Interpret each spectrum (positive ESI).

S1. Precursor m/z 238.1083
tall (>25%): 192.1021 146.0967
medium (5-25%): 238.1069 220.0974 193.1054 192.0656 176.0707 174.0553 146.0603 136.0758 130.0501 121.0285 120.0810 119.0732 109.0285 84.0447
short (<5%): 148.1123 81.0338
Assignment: Ion C12H16NO4+, likely [M+H]+ of C12H15NO4; structure open. (p = 0.95). Elutes at 0.6 min.
Fragment ions: 81.0338 = C5H5O+; 84.0447 = C4H6NO+; 109.0285 = C6H5O2+; 120.0810 = C8H10N+; 121.0285 = C7H5O2+; 130.0501 = C5H8NO3+; 136.0758 = C8H10NO+; 146.0603 = C9H8NO+; 146.0967 = C10H12N+; 148.1123 = C10H14N+; 174.0553 = C10H8NO2+; 176.0707 = C10H10NO2+; 192.0656 = C10H10NO3+; 192.1021 = C11H14NO2+; 220.0974 = C12H14NO3+; 238.1069 = C12H16NO4+ (precursor)

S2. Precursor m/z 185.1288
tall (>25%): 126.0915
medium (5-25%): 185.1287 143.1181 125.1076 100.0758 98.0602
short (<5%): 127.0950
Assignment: Composition C9H17N2O2+; not identified further. Class: Pyrrolidines. (p = 1.00). Elutes at 0.6 min.
Fragment ions: 98.0602 = C5H8NO+; 100.0758 = C5H10NO+; 125.1076 = C7H13N2+; 126.0915 = C7H12NO+; 143.1181 = C7H15N2O+; 185.1287 = C9H17N2O2+ (precursor)

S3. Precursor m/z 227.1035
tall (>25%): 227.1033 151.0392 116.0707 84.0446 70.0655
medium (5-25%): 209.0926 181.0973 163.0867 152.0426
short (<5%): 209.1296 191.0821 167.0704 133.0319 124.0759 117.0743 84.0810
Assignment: C10H14N2O4, [M+H]+: PyroGlu-Pro or an isomer (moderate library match). O=C1CCC(C(=O)N2CCCC2C(=O)O)N1. (Organic acids and derivatives / Carboxylic acids and derivatives). Elutes at 0.6 min.
Fragment ions: 70.0655 = C4H8N+; 84.0446 = C4H6NO+; 84.0810 = C5H10N+; 116.0707 = C5H10NO2+; 167.0704 = C9H11O3+; 181.0973 = C9H13N2O2+; 209.0926 = C10H13N2O3+; 227.1033 = C10H15N2O4+ (precursor)

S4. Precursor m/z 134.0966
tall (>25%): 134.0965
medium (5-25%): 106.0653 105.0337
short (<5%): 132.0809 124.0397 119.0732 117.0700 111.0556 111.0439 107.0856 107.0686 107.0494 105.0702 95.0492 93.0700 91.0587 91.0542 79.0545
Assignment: Composition C9H12N+; not identified further. (p = 1.00). Elutes at 0.6 min.
Fragment ions: 79.0545 = C6H7+; 91.0542 = C7H7+; 93.0700 = C7H9+; 105.0702 = C8H9+; 106.0653 = C7H8N+; 107.0856 = C8H11+; 117.0700 = C9H9+; 134.0965 = C9H12N+ (precursor)

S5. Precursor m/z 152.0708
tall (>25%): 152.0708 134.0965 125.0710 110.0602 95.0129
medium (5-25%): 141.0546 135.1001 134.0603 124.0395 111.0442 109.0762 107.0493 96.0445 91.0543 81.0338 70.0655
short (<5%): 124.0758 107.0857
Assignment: Composition C8H10NO2+; not identified further. (p = 1.00). Elutes at 0.6 min.
Fragment ions: 70.0655 = C4H8N+; 81.0338 = C5H5O+; 91.0543 = C7H7+; 95.0129 = C5H3O2+; 96.0445 = C5H6NO+; 107.0493 = C7H7O+; 110.0602 = C6H8NO+; 111.0442 = C6H7O2+; 124.0395 = C6H6NO2+; 124.0758 = C7H10NO+; 134.0603 = C8H8NO+; 152.0708 = C8H10NO2+ (precursor)

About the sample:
Sample origin: Homo sapiens
Acquired on: Q Exactive
Preparation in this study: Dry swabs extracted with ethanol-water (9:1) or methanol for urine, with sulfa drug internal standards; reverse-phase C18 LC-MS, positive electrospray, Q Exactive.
Method: C18 positive ESI, Q Exactive
Extract: methanol
Material: urine
Clinical group: healthy
Study: Amerindians UrbanizationGradient
Repository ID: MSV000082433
